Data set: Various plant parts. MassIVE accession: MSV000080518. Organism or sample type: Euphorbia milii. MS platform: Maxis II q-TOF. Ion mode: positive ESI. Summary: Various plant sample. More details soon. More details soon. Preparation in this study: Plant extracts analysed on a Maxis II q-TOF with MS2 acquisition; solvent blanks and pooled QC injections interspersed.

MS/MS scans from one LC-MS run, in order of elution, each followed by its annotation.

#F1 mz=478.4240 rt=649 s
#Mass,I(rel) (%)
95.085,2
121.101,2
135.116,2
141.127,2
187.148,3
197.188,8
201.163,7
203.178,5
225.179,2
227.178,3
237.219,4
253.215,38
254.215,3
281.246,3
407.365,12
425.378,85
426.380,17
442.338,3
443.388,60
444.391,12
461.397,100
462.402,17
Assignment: C30H56NO3+; most likely C30H52O3 as [M+NH4]+. No structure assigned. Estimated probability 0.96.
Assigned peaks: 197.188 = C13H25O+; 201.163 = C15H21+; 203.178 = C15H23+; 253.215 = C16H29O2+; 407.365 = C30H47+; 425.378 = C30H49O+; 443.388 = C30H51O2+; 461.397 = C30H53O3+

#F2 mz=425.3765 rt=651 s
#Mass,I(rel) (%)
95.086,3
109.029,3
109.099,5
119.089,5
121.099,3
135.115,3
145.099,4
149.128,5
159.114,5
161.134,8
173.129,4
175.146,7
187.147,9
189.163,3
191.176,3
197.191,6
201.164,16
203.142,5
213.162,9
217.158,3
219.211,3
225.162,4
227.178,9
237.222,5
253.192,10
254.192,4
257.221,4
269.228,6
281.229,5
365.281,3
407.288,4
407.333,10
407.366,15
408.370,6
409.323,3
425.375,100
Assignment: Ion formula C30H49O+; adduct and structure open. Likely class: Steroids and steroid derivatives. Estimated probability 0.98.
Assigned peaks: 95.086 = C7H11+; 135.115 = C10H15+; 145.099 = C11H13+; 187.147 = C14H19+; 189.163 = C14H21+; 197.191 = C13H25O+; 201.164 = C15H21+; 203.142 = C14H19O+; 213.162 = C16H21+; 217.158 = C15H21O+; 219.211 = C16H27+; 225.162 = C17H21+; 227.178 = C17H23+; 237.222 = C16H29O+; 253.192 = C19H25+; 269.228 = C20H29+; 281.229 = C21H29+; 407.366 = C30H47+; 425.375 = precursor

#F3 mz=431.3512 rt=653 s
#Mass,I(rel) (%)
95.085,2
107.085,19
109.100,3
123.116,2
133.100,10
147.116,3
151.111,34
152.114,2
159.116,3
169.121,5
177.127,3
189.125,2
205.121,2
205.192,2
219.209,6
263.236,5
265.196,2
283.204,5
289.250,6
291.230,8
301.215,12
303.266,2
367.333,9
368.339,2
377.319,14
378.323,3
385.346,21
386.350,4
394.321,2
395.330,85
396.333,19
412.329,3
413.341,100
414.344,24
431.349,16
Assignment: Ion formula C28H47O3+; adduct and structure open. Estimated probability 1.00.
Assigned peaks: 107.085 = C8H11+; 151.111 = C10H15O+; 169.121 = C10H17O2+; 219.209 = C16H27+; 263.236 = C18H31O+; 289.250 = C20H33O+; 291.230 = C19H31O2+; 301.215 = C20H29O2+; 367.333 = C27H43+; 377.319 = C28H41+; 385.346 = C27H45O+; 395.330 = C28H43O+; 413.341 = C28H45O2+; 431.349 = precursor

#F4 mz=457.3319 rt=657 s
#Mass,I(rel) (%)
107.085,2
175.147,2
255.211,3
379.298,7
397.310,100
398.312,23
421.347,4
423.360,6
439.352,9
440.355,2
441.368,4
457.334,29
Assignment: Unassigned.

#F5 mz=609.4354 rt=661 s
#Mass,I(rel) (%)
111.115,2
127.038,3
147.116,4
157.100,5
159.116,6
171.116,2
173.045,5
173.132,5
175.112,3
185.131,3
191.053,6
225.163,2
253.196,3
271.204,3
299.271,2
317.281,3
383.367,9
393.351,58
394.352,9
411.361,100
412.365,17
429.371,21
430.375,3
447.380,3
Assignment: C35H61O8+; most likely C35H60O8 as [M+H]+. No structure assigned. Likely class: Steroids and steroid derivatives. Estimated probability 0.93.
Assigned peaks: 147.116 = C11H15+; 157.100 = C12H13+; 159.116 = C12H15+; 173.045 = C7H9O5+; 173.132 = C13H17+; 191.053 = C7H11O6+; 383.367 = C28H47+; 411.361 = C29H47O+; 429.371 = C29H49O2+

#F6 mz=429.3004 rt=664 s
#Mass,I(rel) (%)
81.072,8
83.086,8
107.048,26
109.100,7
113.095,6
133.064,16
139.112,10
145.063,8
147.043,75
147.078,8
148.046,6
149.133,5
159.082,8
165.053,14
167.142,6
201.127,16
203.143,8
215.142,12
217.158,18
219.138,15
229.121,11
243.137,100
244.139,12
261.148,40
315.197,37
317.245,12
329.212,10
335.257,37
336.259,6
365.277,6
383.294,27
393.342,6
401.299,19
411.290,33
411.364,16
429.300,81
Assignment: Ion formula probably C27H41O4+. Estimated probability 0.87.
Assigned peaks: 83.086 = C6H11+; 107.048 = C7H7O+; 109.100 = C8H13+; 113.095 = C7H13O+; 133.064 = C9H9O+; 139.112 = C9H15O+; 145.063 = C10H9O+; 147.043 = C9H7O2+; 147.078 = C10H11O+; 159.082 = C11H11O+; 165.053 = C9H9O3+; 167.142 = C11H19O+; 201.127 = C14H17O+; 203.143 = C14H19O+; 215.142 = C15H19O+; 217.158 = C15H21O+; 219.138 = C14H19O2+; 229.121 = C15H17O2+; 243.137 = C16H19O2+; 261.148 = C16H21O3+; 315.197 = C20H27O3+; 317.245 = C21H33O2+; 329.212 = C21H29O3+; 335.257 = C21H35O3+; 383.294 = C26H39O2+; 411.290 = C27H39O3+; 429.300 = precursor

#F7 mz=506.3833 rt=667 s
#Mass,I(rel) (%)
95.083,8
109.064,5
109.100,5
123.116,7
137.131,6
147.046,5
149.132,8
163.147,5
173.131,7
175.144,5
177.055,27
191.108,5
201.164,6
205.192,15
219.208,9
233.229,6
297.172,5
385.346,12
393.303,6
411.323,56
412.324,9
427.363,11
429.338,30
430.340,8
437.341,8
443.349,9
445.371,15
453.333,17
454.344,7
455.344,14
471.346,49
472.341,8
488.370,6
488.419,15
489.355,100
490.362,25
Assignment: Ion formula probably C30H52NO5+. Estimated probability 0.81.
Assigned peaks: 109.064 = C7H9O+; 109.100 = C8H13+; 123.116 = C9H15+; 137.131 = C10H17+; 147.046 = C9H7O2+; 163.147 = C12H19+; 173.131 = C13H17+; 177.055 = C10H9O3+; 191.108 = C12H15O2+; 201.164 = C15H21+; 219.208 = C16H27+; 297.172 = C16H25O5+; 385.346 = C27H45O+; 411.323 = C28H43O2+; 412.324 = C27H42NO2+; 429.338 = C28H45O3+; 443.349 = C29H47O3+; 445.371 = C29H49O3+; 453.333 = C30H45O3+; 471.346 = C30H47O4+; 472.341 = C29H46NO4+; 488.370 = C30H50NO4+; 489.355 = C30H49O5+

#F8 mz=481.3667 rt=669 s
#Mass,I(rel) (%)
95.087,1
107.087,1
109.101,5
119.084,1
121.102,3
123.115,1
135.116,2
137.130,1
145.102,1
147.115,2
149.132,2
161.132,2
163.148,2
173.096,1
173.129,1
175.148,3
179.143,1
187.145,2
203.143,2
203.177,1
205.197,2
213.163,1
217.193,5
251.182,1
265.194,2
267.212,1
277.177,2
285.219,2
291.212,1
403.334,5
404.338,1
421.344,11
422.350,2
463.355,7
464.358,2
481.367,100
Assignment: Ion formula C32H49O3+; adduct and structure open. Estimated probability 0.95.
Assigned peaks: 95.087 = C7H11+; 107.087 = C8H11+; 109.101 = C8H13+; 119.084 = C9H11+; 123.115 = C9H15+; 135.116 = C10H15+; 145.102 = C11H13+; 163.148 = C12H19+; 173.096 = C12H13O+; 175.148 = C13H19+; 179.143 = C12H19O+; 203.143 = C14H19O+; 203.177 = C15H23+; 205.197 = C15H25+; 213.163 = C16H21+; 217.193 = C16H25+; 265.194 = C20H25+; 267.212 = C20H27+; 277.177 = C17H25O3+; 285.219 = C20H29O+; 291.212 = C22H27+; 403.334 = C30H43+; 421.344 = C30H45O+; 463.355 = C32H47O2+; 481.367 = precursor

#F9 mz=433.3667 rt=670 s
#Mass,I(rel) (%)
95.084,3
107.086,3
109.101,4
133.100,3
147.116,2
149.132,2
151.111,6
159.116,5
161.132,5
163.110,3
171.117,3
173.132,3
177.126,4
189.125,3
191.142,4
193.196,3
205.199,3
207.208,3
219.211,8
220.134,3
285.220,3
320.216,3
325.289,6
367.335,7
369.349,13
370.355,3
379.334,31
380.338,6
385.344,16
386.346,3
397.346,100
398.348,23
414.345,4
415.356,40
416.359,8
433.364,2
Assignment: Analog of cholestan-6-oxo-3,5-diol (LMST01010126) (CC(C)CCCC(C)C1CCC2C3CC(=O)C4(O)CC(O)CCC4(C)C3CCC12C); mass difference +14.0157, +CH2. 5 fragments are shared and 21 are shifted. Ion C28H49O3+, neutral C28H48O3. Treat the relationship as a lead only.
Assigned peaks: 95.084 = C7H11+; 109.101 = C8H13+; 147.116 = C11H15+; 159.116 = C12H15+; 163.110 = C11H15O+; 171.117 = C13H15+; 173.132 = C13H17+; 177.126 = C12H17O+; 191.142 = C13H19O+; 193.196 = C14H25+; 207.208 = C15H27+; 219.211 = C16H27+; 369.349 = C27H45+; 379.334 = C28H43+; 397.346 = C28H45O+; 415.356 = C28H47O2+; 433.364 = precursor

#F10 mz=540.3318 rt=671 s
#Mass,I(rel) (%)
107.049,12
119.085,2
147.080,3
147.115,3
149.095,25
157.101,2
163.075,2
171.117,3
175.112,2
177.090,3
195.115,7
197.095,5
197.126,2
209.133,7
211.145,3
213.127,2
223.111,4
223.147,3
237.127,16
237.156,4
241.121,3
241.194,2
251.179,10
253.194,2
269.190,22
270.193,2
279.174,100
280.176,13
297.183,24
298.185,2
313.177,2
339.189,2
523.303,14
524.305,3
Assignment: C32H46NO6+; most likely C32H42O6 as [M+NH4]+. No structure assigned. Likely class: Prenol lipids. Estimated probability 0.98.
Assigned peaks: 107.049 = C7H7O+; 149.095 = C10H13O+; 195.115 = C15H15+; 197.095 = C14H13O+; 209.133 = C16H17+; 237.127 = C17H17O+; 251.179 = C19H23+; 269.190 = C19H25O+; 279.174 = C20H23O+; 297.183 = C20H25O2+; 523.303 = C32H43O6+

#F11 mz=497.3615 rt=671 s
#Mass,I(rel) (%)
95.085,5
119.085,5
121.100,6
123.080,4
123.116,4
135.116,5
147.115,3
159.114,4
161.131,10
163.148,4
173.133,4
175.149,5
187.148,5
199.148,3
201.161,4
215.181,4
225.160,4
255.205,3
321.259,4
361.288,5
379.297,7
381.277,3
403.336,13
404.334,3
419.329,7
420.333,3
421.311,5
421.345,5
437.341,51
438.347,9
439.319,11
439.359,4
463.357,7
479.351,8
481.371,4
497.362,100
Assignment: Ion formula C32H49O4+; adduct and structure open. Estimated probability 1.00.
Assigned peaks: 95.085 = C7H11+; 119.085 = C9H11+; 123.080 = C8H11O+; 123.116 = C9H15+; 135.116 = C10H15+; 147.115 = C11H15+; 163.148 = C12H19+; 173.133 = C13H17+; 175.149 = C13H19+; 187.148 = C14H19+; 199.148 = C15H19+; 201.161 = C15H21+; 215.181 = C16H23+; 321.259 = C24H33+; 361.288 = C27H37+; 379.297 = C27H39O+; 381.277 = C26H37O2+; 403.336 = C30H43+; 419.329 = C30H43O+; 421.311 = C29H41O2+; 421.345 = C30H45O+; 437.341 = C30H45O2+; 439.319 = C29H43O3+; 439.359 = C30H47O2+; 479.351 = C32H47O3+; 497.362 = precursor

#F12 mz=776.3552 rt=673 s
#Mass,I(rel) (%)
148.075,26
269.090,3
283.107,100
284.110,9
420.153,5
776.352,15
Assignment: No annotation.
